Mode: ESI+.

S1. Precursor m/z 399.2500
98.9838:52[H4O4P+] 101.0957:103[C6H13O+] 111.0438:42 123.0414:25 124.9997:40[C2H6O4P+] 129.0544:36 143.0102:145[C2H8O5P+] 181.0835:21 199.0727:999[C6H16O5P+] 225.0885:22[C8H18O5P+] 243.0989:44[C8H20O6P+] 267.1199:31 299.1614:310[C12H28O6P+] 381.3147:28
Result: C18H39O7P, [M+H]+: Tri(butoxyethyl)phosphate or an isomer (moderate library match). CCCCOCCOP(=O)(OCCOCCCC)OCCOCCCC. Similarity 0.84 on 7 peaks. Retention time: 891 s.

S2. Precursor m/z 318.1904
95.0852:74[C7H11+] 97.0644:427[C6H9O+] 99.0437:999[C5H7O2+] 101.0595:155[C5H9O2+] 109.0645:40 109.1009:41[C8H13+] 111.0438:50[C6H7O2+] 111.0802:39 113.0594:128[C6H9O2+] 115.0751:369[C6H11O2+] 123.0803:75[C8H11O+] 125.0596:60[C7H9O2+] 137.0963:35 141.0912:81[C8H13O2+] 145.0501:41[C6H9O4+] 157.0857:422[C8H13O3+] 165.0911:35 169.0854:75[C9H13O3+]
Result: Likely formula C15H24O6 ([M+NH4]+, ion C15H28NO6+). Retention time: 885 s.

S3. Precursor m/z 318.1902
95.0850:62[C7H11+] 97.0645:489[C6H9O+] 99.0437:999[C5H7O2+] 101.0595:147[C5H9O2+] 109.0644:49[C7H9O+] 111.0439:44[C6H7O2+] 111.0802:50[C7H11O+] 113.0595:117[C6H9O2+] 115.0751:375[C6H11O2+] 123.0802:79[C8H11O+] 125.0598:67[C7H9O2+] 127.0751:41[C7H11O2+] 141.0909:90[C8H13O2+] 143.0703:40[C7H11O3+] 145.0490:67[C6H9O4+] 157.0857:413[C8H13O3+] 169.0860:76[C9H13O3+] 203.0919:33
Result: Ion formula C15H28NO6+; adduct and structure open. Retention time: 864 s.

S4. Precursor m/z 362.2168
95.0854:213[C7H11+] 97.0644:923[C6H9O+] 99.0436:999[C5H7O2+] 99.0794:134[C6H11O+] 101.0593:597[C5H9O2+] 109.1010:166[C8H13+] 111.0805:281[C7H11O+] 113.0596:651[C6H9O2+] 115.0747:359[C6H11O2+] 123.0801:287[C8H11O+] 131.0702:302[C6H11O3+] 132.1383:548 137.0960:130[C9H13O+] 153.0904:113[C9H13O2+] 157.0861:188[C8H13O3+] 243.1600:181 344.1833:127[C17H28O7+•] 344.2252:115
Result: Ion formula C17H32NO7+; adduct and structure open. Retention time: 899 s.

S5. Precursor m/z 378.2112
96.0803:92[C6H10N+] 97.0643:51[C6H9O+] 99.0436:66[C5H7O2+] 113.0594:22 114.0910:999[C6H12NO+] 115.0753:29 123.0799:21 131.0699:23 141.0905:23
Result: Tentative composition C17H32NO8+. Retention time: 853 s.

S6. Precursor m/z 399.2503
98.9838:87[H4O4P+] 101.0594:31 101.0957:130[C6H13O+] 111.0438:60 123.0415:38 124.9997:51[C2H6O4P+] 129.0542:39 143.0103:196[C2H8O5P+] 181.0840:25 183.0627:24 195.0989:27 199.0727:999[C6H16O5P+] 243.0989:44[C8H20O6P+] 267.1197:50 296.2941:25 299.1614:220[C12H28O6P+] 343.0720:34 381.3141:36
Result: C18H39O7P, [M+H]+: Tri(butoxyethyl)phosphate or an isomer (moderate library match). CCCCOCCOP(=O)(OCCOCCCC)OCCOCCCC. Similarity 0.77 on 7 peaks. Retention time: 860 s.

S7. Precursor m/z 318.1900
97.0644:426[C6H9O+] 99.0437:999[C5H7O2+] 101.0595:161[C5H9O2+] 109.0645:49[C7H9O+] 111.0799:47[C7H11O+] 113.0593:108[C6H9O2+] 115.0751:415[C6H11O2+] 123.0804:97[C8H11O+] 125.0597:58[C7H9O2+] 137.0962:56[C9H13O+] 141.0910:100[C8H13O2+] 143.0704:48[C7H11O3+] 145.0497:68[C6H9O4+] 157.0858:678[C8H13O3+] 169.0862:70[C9H13O3+] 203.0900:48 301.1649:52[C15H25O6+] 318.1891:273[precursor]
Result: Ion formula C15H28NO6+; adduct and structure open. Retention time: 855 s.

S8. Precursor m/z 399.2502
98.9839:77[H4O4P+] 101.0594:32 101.0957:132[C6H13O+] 111.0437:68 123.0415:39 124.9997:49[C2H6O4P+] 129.0546:50 143.0103:196[C2H8O5P+] 181.0833:26 183.0628:23 199.0727:999[C6H16O5P+] 243.0989:37[C8H20O6P+] 267.1196:44 296.2950:29 299.1615:220[C12H28O6P+] 381.3151:43
Result: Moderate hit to Tri(butoxyethyl)phosphate, O(CCCC)CCOP(=O)(OCCOCCCC)OCCOCCCC; C18H39O7P as [M+H]+. The formula is firmer than the structure. Class: Organic phosphoric acids and derivatives. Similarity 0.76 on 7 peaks. Retention time: 849 s.

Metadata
Source: Homo sapiens
MS platform: LTQ Velos ETD
Method: LC-MS/MS lipidomics positive mode
Material: blood plasma
Clinical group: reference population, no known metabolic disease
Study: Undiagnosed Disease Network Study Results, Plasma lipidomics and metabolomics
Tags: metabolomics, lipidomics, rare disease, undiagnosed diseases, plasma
